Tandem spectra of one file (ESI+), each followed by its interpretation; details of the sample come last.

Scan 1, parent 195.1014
93.070 / 19.8 "C7H9+" | 95.050 / 26.8 "C6H7O+" | 99.044 / 19.2 "C5H7O2+ loss of C6H8O" | 107.049 / 75.7 "C7H7O+ loss of C4H8O2" | 107.086 / 20.8 "C8H11+ loss of C3H4O3" | 109.065 / 25.0 "C7H9O+ loss of C4H6O2" | 125.060 / 20.2 "C7H9O2+ loss of C4H6O" | 135.080 / 53.7 | 137.060 / 18.4 "C8H9O2+ loss of C3H6O" | 137.096 / 24.8 "C9H13O+ loss of C2H2O2" |
149.096 / 19.0 | 151.038 / 44.7 "C8H7O3+ loss of C3H8" | 151.075 / 23.7 "C9H11O2+ loss of C2H4O" | 163.075 / 45.0 "C10H11O2+ loss of CH4O" | 167.070 / 47.0 "C9H11O3+ loss of C2H4" | 179.070 / 28.1 "C10H11O3+ loss of CH4" | 179.106 / 19.8 | 195.101 / 100.0 "C11H15O3+ (precursor)"
Result: The ion is C11H15O3+. Estimated probability 1.00. Retention time: 118 s.

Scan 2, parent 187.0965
79.055 / 14.0 "C6H7+" | 81.070 / 25.0 "C6H9+" | 86.060 / 4.6 | 93.070 / 3.2 | 95.086 / 39.6 "C7H11+ loss of C2H4O4" | 96.089 / 3.1 | 105.070 / 12.5 "C8H9+ loss of CH6O4" | 107.086 / 4.0 "C8H11+ loss of CH4O4" | 111.081 / 3.3 | 123.081 / 100.0 |
124.084 / 10.2 | 125.096 / 4.6 | 141.091 / 18.2 "C8H13O2+ loss of CH2O2" | 151.075 / 20.5 "C9H11O2+ loss of 2 H2O" | 152.078 / 2.9 | 153.091 / 6.1 | 169.086 / 8.8 "C9H13O3+ loss of H2O" | 187.096 / 10.1 "C9H15O4+ (precursor)"
Result: The ion is C9H15O4+. Estimated probability 1.00. Retention time: 123 s.

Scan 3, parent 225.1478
85.065 / 14.4 "C5H9O+" | 93.070 / 14.6 "C7H9+" | 95.086 / 100.0 "C7H11+" | 99.044 / 21.4 "C5H7O2+" | 107.086 / 19.1 "C8H11+" | 119.086 / 26.0 "C9H11+" | 121.101 / 23.2 | 123.080 / 54.6 | 135.117 / 16.2 "C10H15+ loss of C3H6O3" | 140.047 / 25.0 "C7H8O3+•" |
149.096 / 43.4 | 155.070 / 53.0 "C8H11O3+ loss of C5H10" | 161.132 / 17.5 "C12H17+ loss of CH2O2 + H2O" | 167.070 / 24.7 "C9H11O3+ loss of C4H10" | 181.049 / 56.9 | 189.127 / 15.1 "C13H17O+ loss of 2 H2O" | 207.136 / 24.2 | 209.081 / 20.0
Result: C13H21O3+; most likely C13H20O3 as [M+H]+. No structure assigned. Estimated probability 0.96. Retention time: 121 s.

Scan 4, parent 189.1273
86.061 / 7.6 | 95.050 / 7.0 "C6H7O+ loss of C7H10" | 105.070 / 13.3 "C8H9+ loss of C5H8O" | 107.086 / 10.1 "C8H11+ loss of C5H6O" | 119.086 / 21.4 "C9H11+ loss of C4H6O" | 130.123 / 9.2 | 131.085 / 15.3 "C10H11+ loss of C3H6O" | 133.101 / 13.5 | 145.101 / 17.9 "C11H13+ loss of C2H4O" | 147.080 / 13.5 "C10H11O+ loss of C3H6" |
147.117 / 20.8 "C11H15+ loss of C2H2O" | 156.093 / 10.7 "C12H12+•" | 161.096 / 8.1 "C11H13O+ loss of C2H4" | 161.132 / 14.0 "C12H17+ loss of CO" | 167.977 / 10.8 | 171.117 / 27.6 "C13H15+ loss of H2O" | 174.104 / 11.5 "C12H14O+•" | 189.127 / 100.0 "C13H17O+ (precursor)"
Result: The ion is C13H17O+. Estimated probability 1.00. Retention time: 120 s.

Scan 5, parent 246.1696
81.070 / 32.8 "C6H9+" | 86.097 / 39.5 "C5H12N+" | 87.045 / 39.7 "C4H7O2+" | 95.049 / 45.8 "C6H7O+" | 95.086 / 30.7 "C7H11+" | 98.060 / 39.7 "C5H8NO+" | 99.044 / 69.8 "C5H7O2+" | 109.065 / 34.6 "C7H9O+" | 116.071 / 31.8 "C5H10NO2+" | 124.087 / 39.2 |
128.071 / 51.4 "C6H10NO2+" | 146.081 / 65.2 "C6H12NO3+" | 153.091 / 51.7 | 167.107 / 41.5 "C10H15O2+ loss of C2H9NO2" | 169.122 / 33.4 "C10H17O2+ loss of C2H7NO2" | 209.117 / 33.8 | 211.133 / 58.7 "C12H19O3+ loss of H2O + NH3" | 246.170 / 100.0 "C12H24NO4+ (precursor)"
Result: The ion is C12H24NO4+. Estimated probability 0.98. Retention time: 120 s.

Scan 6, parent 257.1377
97.065 / 5.4 "C6H9O+" | 99.044 / 7.5 "C5H7O2+" | 101.060 / 5.7 "C5H9O2+" | 105.070 / 16.4 "C8H9+" | 111.081 / 5.5 "C7H11O+" | 133.065 / 63.2 "C9H9O+" | 134.068 / 7.1 | 137.060 / 100.0 "C8H9O2+" | 138.063 / 9.2 | 163.075 / 7.4 "C10H11O2+ loss of C3H10O3" |
165.091 / 37.4 "C10H13O2+ loss of C3H8O3" | 166.094 / 4.4 | 175.075 / 4.8 "C11H11O2+ loss of C2H10O3" | 181.086 / 5.2 "C10H13O3+ loss of C3H8O2" | 183.102 / 8.0 "C10H15O3+ loss of C3H6O2" | 205.122 / 5.1 | 221.117 / 4.9 "C13H17O3+ loss of 2 H2O" | 223.132 / 6.4
Result: C13H21O5+; most likely C13H20O5 as [M+H]+. No structure assigned. Estimated probability 0.99. Retention time: 122 s.
Possible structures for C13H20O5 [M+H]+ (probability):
2-[4-(3-Hydroxypropyl)-2-methoxyphenoxy]-1,3-propanediol, COc1cc(CCCO)ccc1OC(CO)CO, p=0.18
other, p=0.82

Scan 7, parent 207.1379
85.065 / 12.2 "C5H9O+" | 93.070 / 7.5 "C7H9+" | 95.086 / 100.0 "C7H11+" | 96.089 / 8.8 | 105.070 / 9.4 "C8H9+" | 107.086 / 21.4 "C8H11+" | 113.060 / 8.9 "C6H9O2+ loss of C7H10" | 119.086 / 20.3 "C9H11+ loss of C4H8O2" | 121.101 / 14.5 | 123.080 / 57.2 |
135.117 / 9.5 "C10H15+ loss of C3H4O2" | 147.117 / 15.0 "C11H15+ loss of C2H4O2" | 149.096 / 88.8 | 150.099 / 11.9 | 161.132 / 18.4 "C12H17+ loss of CH2O2" | 165.127 / 15.9 "C11H17O+ loss of C2H2O" | 189.127 / 23.9 "C13H17O+ loss of H2O" | 207.138 / 54.4 "C13H19O2+ (precursor)"
Result: The ion is C13H19O2+. Estimated probability 1.00. Retention time: 120 s.

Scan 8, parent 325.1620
95.050 / 1.8 "C6H7O+" | 97.066 / 1.0 | 99.045 / 1.7 "C5H7O2+" | 107.087 / 1.0 | 109.065 / 1.9 "C7H9O+" | 111.081 / 1.2 "C7H11O+" | 123.080 / 1.8 | 127.077 / 1.3 | 135.081 / 1.3 | 139.077 / 1.1 |
151.077 / 1.1 | 211.070 / 1.1 | 307.119 / 1.4 | 307.151 / 10.9 "C15H24NaO5+ loss of H2O" | 308.155 / 2.5 | 309.135 / 1.4 | 309.171 / 1.2 | 325.162 / 100.0 "C15H26NaO6+ (precursor)"
Result: The ion is C15H26NaO6+. Estimated probability 0.90. Retention time: 117 s.

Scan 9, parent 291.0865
95.050 / 3.8 "C6H7O+" | 99.044 / 4.0 | 119.049 / 2.6 "C8H7O+" | 123.044 / 51.0 "C7H7O2+" | 123.080 / 2.3 | 124.047 / 4.3 | 139.039 / 100.0 "C7H7O3+" | 140.042 / 9.5 | 147.044 / 17.7 "C9H7O2+" | 151.039 / 2.6 "C8H7O3+" |
161.059 / 5.0 "C10H9O2+" | 165.054 / 17.7 "C9H9O3+" | 165.091 / 2.4 | 179.070 / 3.7 "C10H11O3+" | 183.101 / 3.6 | 207.065 / 10.2 "C11H11O4+ loss of C4H4O2" | 257.137 / 2.6 | 291.085 / 7.3 "C15H15O6+ (precursor)"
Result: C15H14O6, seen as [M+H]+. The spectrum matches epicatechin, Oc1cc(O)c2c(c1)OC(c1ccc(O)c(O)c1)C(O)C2 (MSI level 2). Could also be 3`,4,4`,5,7-Pentahydroxyflavan (Oc1cc(O)c2c(c1)OC(c1ccc(O)c(O)c1)CC2O). Belongs to Flavonoids. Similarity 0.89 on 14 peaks. Retention time: 121 s.

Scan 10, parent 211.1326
93.070 / 10.6 "C7H9+" | 95.050 / 32.4 "C6H7O+" | 95.086 / 8.5 "C7H11+" | 99.044 / 100.0 "C5H7O2+" | 100.048 / 6.4 | 107.086 / 7.3 "C8H11+" | 109.065 / 24.7 "C7H9O+" | 123.081 / 5.3 | 125.060 / 5.7 "C7H9O2+ loss of C5H10O" | 133.101 / 11.4 |
135.080 / 21.4 | 149.060 / 5.5 "C9H9O2+ loss of C3H10O" | 151.112 / 14.4 "C10H15O+ loss of C2H4O2" | 153.091 / 22.0 | 169.122 / 28.4 "C10H17O2+ loss of C2H2O" | 175.112 / 5.9 "C12H15O+ loss of 2 H2O" | 193.122 / 8.8 "C12H17O2+ loss of H2O" | 211.132 / 9.5 "C12H19O3+ (precursor)"
Result: The ion is C12H19O3+. Estimated probability 1.00. Retention time: 119 s.

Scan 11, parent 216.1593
86.061 / 38.6 "C4H8NO+" | 87.045 / 24.0 "C4H7O2+" | 95.050 / 2.7 | 95.086 / 7.9 "C7H11+" | 98.060 / 7.9 "C5H8NO+" | 99.044 / 2.5 | 100.076 / 2.6 | 111.081 / 7.0 "C7H11O+" | 130.123 / 15.6 "C7H16NO+ loss of C4H6O2" | 139.075 / 6.1 "C8H11O2+ loss of C3H11NO" |
163.075 / 2.3 | 181.086 / 15.3 | 182.089 / 2.2 | 183.102 / 3.7 | 198.149 / 100.0 "C11H20NO2+ loss of H2O" | 199.096 / 4.8 | 199.152 / 15.0 | 216.159 / 34.4 "C11H22NO3+ (precursor)"
Result: C11H22NO3+; most likely C11H21NO3 as [M+H]+. No structure assigned. Estimated probability 0.95. Retention time: 118 s.

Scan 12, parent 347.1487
107.049 / 18.9 "C7H7O+" | 121.065 / 16.7 "C8H9O+" | 123.044 / 17.8 "C7H7O2+" | 137.060 / 27.0 "C8H9O2+" | 147.044 / 41.8 "C9H7O2+" | 147.080 / 16.4 "C10H11O+" | 149.060 / 31.0 "C9H9O2+" | 153.055 / 22.9 "C8H9O3+" | 157.065 / 15.7 "C11H9O+" | 163.075 / 14.7 "C10H11O2+" |
167.070 / 78.1 "C9H11O3+" | 175.075 / 100.0 "C11H11O2+" | 181.086 / 78.0 "C10H13O3+" | 185.081 / 25.1 "C9H13O4+" | 193.086 / 14.6 "C11H13O3+" | 211.075 / 50.3 "C14H11O2+" | 271.096 / 16.3 "C16H15O4+ loss of C3H8O2" | 301.106 / 28.7 "C17H17O5+ loss of C2H6O"
Result: The ion is C19H23O6+. Estimated probability 1.00. Retention time: 125 s.

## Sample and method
Source given for the study: drinking fountain
Mass spectrometer: Q Exactive
Preparation in this study: Swabs of drinking fountains extracted and analysed by untargeted LC-MS/MS on a Q Exactive.
Material: drinking fountain swab
Setting: public drinking fountain
Data set: Wide MS Course Human Habitat Group 5
